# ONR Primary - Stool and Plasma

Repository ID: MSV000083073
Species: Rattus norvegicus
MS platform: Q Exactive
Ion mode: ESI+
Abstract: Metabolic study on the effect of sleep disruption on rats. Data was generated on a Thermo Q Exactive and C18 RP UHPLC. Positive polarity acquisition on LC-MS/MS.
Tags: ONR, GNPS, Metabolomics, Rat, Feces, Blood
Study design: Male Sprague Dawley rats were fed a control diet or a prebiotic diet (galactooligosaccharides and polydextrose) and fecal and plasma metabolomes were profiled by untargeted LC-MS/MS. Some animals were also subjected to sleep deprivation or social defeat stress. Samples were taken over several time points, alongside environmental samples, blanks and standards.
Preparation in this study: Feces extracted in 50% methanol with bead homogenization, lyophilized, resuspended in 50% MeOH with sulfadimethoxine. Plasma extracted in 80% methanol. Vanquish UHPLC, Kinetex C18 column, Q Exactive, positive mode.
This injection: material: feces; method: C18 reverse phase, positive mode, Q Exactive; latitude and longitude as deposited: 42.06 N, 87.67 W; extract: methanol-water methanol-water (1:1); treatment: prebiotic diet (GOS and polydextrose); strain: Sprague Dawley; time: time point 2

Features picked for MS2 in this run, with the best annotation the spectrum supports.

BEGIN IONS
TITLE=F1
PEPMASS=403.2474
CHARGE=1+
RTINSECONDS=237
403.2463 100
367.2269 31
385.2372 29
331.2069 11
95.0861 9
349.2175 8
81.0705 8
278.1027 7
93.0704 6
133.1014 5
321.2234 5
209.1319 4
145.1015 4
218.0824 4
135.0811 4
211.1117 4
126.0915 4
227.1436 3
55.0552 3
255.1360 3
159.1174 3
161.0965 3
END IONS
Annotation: Ion formula C24H35O5+; adduct and structure open. Likely class: Steroids and steroid derivatives.
Peaks:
403.2463 precursor
385.2372 C24H33O4+ loss of H2O
367.2269 C24H31O3+ loss of 2 H2O
349.2175 C24H29O2+ loss of 3 H2O
331.2069 C24H27O+ loss of H8O4
227.1436 C16H19O+
211.1117 C15H15O+
209.1319 C16H17+
161.0965 C11H13O+
159.1174 C12H15+
145.1015 C11H13+
135.0811 C9H11O+
133.1014 C10H13+
95.0861 C7H11+
93.0704 C7H9+
81.0705 C6H9+
55.0552 C4H7+

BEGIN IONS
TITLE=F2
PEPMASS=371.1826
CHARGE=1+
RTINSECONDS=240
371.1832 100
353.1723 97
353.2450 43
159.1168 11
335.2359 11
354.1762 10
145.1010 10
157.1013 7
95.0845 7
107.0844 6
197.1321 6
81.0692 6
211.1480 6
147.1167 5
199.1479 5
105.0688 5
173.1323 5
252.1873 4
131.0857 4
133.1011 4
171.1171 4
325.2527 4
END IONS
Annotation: Likely formula C20H28O5 ([M+Na]+, ion C20H28NaO5+).
Peaks:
371.1832 precursor
353.1723 C20H26NaO4+ loss of H2O
211.1480 C16H19+
199.1479 C15H19+
197.1321 C15H17+
173.1323 C13H17+
171.1171 C13H15+
159.1168 C12H15+
157.1013 C12H13+
147.1167 C11H15+
145.1010 C11H13+
133.1011 C10H13+
131.0857 C10H11+
81.0692 C6H9+

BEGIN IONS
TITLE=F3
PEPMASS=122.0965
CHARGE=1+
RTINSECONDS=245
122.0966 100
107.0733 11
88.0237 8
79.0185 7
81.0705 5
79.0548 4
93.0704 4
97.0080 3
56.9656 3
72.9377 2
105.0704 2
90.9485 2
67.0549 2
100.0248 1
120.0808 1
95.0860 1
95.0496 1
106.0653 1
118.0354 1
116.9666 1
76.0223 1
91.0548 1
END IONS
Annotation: Ion formula C8H12N+; adduct and structure open.
Peaks:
122.0966 precursor
107.0733 C7H9N+•
106.0653 C7H8N+ loss of CH4
105.0704 C8H9+ loss of NH3
95.0860 C7H11+ loss of HCN
93.0704 C7H9+ loss of CH3N
91.0548 C7H7+ loss of CH5N
81.0705 C6H9+ loss of C2H3N
79.0548 C6H7+ loss of C2H5N
67.0549 C5H7+ loss of C3H5N
